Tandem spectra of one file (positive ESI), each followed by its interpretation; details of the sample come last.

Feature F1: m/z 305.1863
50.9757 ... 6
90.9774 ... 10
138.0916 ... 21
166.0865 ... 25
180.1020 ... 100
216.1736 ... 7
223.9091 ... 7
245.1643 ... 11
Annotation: The ion is C17H25N2O3+. RT = 2.1 min.
Annotated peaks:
- 138.0916: C8H12NO+
- 166.0865: C9H12NO2+
- 180.1020: C10H14NO2+
- 245.1643: C15H21N2O+

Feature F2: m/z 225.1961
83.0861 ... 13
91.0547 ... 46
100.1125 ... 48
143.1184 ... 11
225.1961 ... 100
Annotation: C13H24N2O, seen as [M+H]+; assigned to Dicyclohexylurea, O=C(NC1CCCCC1)NC1CCCCC1. RT = 2.4 min.
Annotated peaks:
- 83.0861: C6H11+ (piece *C1CCCCC1)
- 91.0547: C7H7+
- 100.1125: C6H14N+ (piece *NC1CCCCC1)
- 143.1184: C7H15N2O+ (piece *NC(=O)NC1CCCCC1)
- 225.1961: C13H25N2O+ (precursor)
Chance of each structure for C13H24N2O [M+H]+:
- Dicyclohexylurea, O=C(NC1CCCCC1)NC1CCCCC1 (96%)
- other (4%)

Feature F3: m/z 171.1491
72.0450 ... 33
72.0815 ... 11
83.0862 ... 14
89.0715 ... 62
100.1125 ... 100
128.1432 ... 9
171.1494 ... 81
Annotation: Likely formula C9H18N2O ([M+H]+, ion C9H19N2O+). RT = 2.7 min.
Annotated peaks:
- 72.0450: C3H6NO+
- 72.0815: C4H10N+
- 83.0862: C6H11+
- 89.0715: C3H9N2O+
- 100.1125: C6H14N+
- 128.1432: C8H18N+
- 171.1494: C9H19N2O+ (precursor)

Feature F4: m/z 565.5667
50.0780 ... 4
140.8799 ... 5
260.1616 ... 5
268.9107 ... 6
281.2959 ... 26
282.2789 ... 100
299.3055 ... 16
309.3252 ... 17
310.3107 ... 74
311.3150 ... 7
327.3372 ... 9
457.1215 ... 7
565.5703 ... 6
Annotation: Likely formula C36H72N2O2 ([M+H]+, ion C36H73N2O2+). RT = 3.8 min.
Annotated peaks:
- 281.2959: C18H37N2+
- 282.2789: C18H36NO+
- 299.3055: C18H39N2O+
- 310.3107: C20H40NO+
- 327.3372: C20H43N2O+
- 565.5703: C36H73N2O2+ (precursor)
Chance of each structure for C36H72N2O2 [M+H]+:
- N-[2-(hexadecanoylamino)ethyl]octadecanamide, CCCCCCCCCCCCCCCCCC(=O)NCCNC(=O)CCCCCCCCCCCCCCC (58%)
- other (42%)

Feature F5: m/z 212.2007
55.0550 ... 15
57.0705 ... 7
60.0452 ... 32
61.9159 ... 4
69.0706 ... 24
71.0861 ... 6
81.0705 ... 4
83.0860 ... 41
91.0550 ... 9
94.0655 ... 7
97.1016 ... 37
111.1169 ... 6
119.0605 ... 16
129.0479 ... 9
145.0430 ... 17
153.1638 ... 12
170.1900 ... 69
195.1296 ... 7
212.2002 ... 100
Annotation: The ion is C13H26NO+. RT = 5.8 min.
Annotated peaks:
- 55.0550: C4H7+
- 57.0705: C4H9+
- 60.0452: C2H6NO+
- 69.0706: C5H9+
- 71.0861: C5H11+
- 81.0705: C6H9+
- 83.0860: C6H11+
- 91.0550: C7H7+
- 94.0655: C6H8N+
- 97.1016: C7H13+
- 111.1169: C8H15+
- 153.1638: C11H21+
- 170.1900: C11H24N+
- 212.2002: C13H26NO+ (precursor)

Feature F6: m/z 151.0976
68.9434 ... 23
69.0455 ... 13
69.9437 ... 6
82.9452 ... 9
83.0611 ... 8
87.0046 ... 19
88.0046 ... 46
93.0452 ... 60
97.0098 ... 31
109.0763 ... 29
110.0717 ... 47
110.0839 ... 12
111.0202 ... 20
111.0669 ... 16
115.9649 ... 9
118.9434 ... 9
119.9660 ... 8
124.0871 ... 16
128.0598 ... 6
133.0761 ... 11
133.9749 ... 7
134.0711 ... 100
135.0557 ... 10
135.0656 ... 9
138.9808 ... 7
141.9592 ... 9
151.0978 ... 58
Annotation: The ion is C7H11N4+. RT = 5.9 min.
Annotated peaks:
- 69.0455: C3H5N2+
- 83.0611: C4H7N2+
- 93.0452: C5H5N2+
- 109.0763: C6H9N2+
- 110.0717: C5H8N3+
- 111.0669: C4H7N4+
- 124.0871: C6H10N3+
- 134.0711: C7H8N3+
- 151.0978: C7H11N4+ (precursor)

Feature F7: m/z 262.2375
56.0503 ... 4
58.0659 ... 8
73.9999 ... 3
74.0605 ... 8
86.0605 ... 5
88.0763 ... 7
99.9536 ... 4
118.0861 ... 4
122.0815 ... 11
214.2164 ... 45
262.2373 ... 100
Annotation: The ion is C14H32NO3+. RT = 10.2 min.
Annotated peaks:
- 56.0503: C3H6N+
- 58.0659: C3H8N+
- 74.0605: C3H8NO+
- 86.0605: C4H8NO+
- 88.0763: C4H10NO+
- 118.0861: C5H12NO2+
- 122.0815: C4H12NO3+
- 214.2164: C13H28NO+
- 262.2373: C14H32NO3+ (precursor)

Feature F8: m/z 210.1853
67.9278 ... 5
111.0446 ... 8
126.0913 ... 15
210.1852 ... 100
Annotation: The ion is C13H24NO+. RT = 10.3 min.
Annotated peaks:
- 126.0913: C7H12NO+
- 210.1852: C13H24NO+ (precursor)

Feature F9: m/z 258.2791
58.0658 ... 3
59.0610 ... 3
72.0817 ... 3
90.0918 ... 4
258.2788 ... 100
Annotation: The ion is C16H36NO+. RT = 10.4 min.
Annotated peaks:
- 58.0658: C3H8N+
- 72.0817: C4H10N+
- 90.0918: C4H12NO+
- 258.2788: C16H36NO+ (precursor)
Chance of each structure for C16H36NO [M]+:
- dodecyl-(2-hydroxyethyl)-dimethylazanium, CCCCCCCCCCCC[N+](C)(C)CCO (14%)
- other (86%)

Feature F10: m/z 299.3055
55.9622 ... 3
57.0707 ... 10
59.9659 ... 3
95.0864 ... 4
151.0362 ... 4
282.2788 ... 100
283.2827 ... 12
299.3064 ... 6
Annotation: Likely formula C18H38N2O ([M+H]+, ion C18H39N2O+). RT = 10.5 min.
Annotated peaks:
- 57.0707: C4H9+
- 95.0864: C7H11+
- 282.2788: C18H36NO+
- 299.3064: C18H39N2O+ (precursor)
Chance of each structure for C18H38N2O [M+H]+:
- N-(2-aminoethyl)hexadecanamide, CCCCCCCCCCCCCCCC(=O)NCCN (30%)
- other (70%)

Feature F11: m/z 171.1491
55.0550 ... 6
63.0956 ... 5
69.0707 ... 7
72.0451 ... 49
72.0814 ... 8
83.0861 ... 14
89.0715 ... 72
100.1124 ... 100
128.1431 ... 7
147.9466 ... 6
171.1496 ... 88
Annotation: Likely formula C9H18N2O ([M+H]+, ion C9H19N2O+). RT = 10.7 min.
Annotated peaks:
- 55.0550: C4H7+
- 69.0707: C5H9+
- 72.0451: C3H6NO+
- 72.0814: C4H10N+
- 83.0861: C6H11+
- 89.0715: C3H9N2O+
- 100.1124: C6H14N+
- 128.1431: C8H18N+
- 171.1496: C9H19N2O+ (precursor)

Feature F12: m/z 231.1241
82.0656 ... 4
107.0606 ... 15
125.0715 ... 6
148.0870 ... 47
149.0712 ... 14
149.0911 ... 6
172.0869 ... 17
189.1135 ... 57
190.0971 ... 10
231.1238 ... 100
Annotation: Likely formula C12H14N4O ([M+H]+, ion C12H15N4O+). RT = 13.8 min.
Annotated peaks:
- 82.0656: C5H8N+
- 107.0606: C6H7N2+
- 125.0715: C6H9N2O+
- 148.0870: C8H10N3+
- 149.0712: C8H9N2O+
- 172.0869: C10H10N3+
- 189.1135: C10H13N4+
- 190.0971: C10H12N3O+
- 231.1238: C12H15N4O+ (precursor)

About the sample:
Species named by the depositors: Rattus norvegicus
Mass spectrometer: Q Exactive
Study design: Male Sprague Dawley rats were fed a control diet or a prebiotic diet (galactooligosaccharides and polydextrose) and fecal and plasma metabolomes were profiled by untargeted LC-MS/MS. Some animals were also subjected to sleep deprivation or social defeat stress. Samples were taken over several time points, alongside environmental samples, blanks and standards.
Method: wash method
Project: ONR Primary - Stool and Plasma
Keywords: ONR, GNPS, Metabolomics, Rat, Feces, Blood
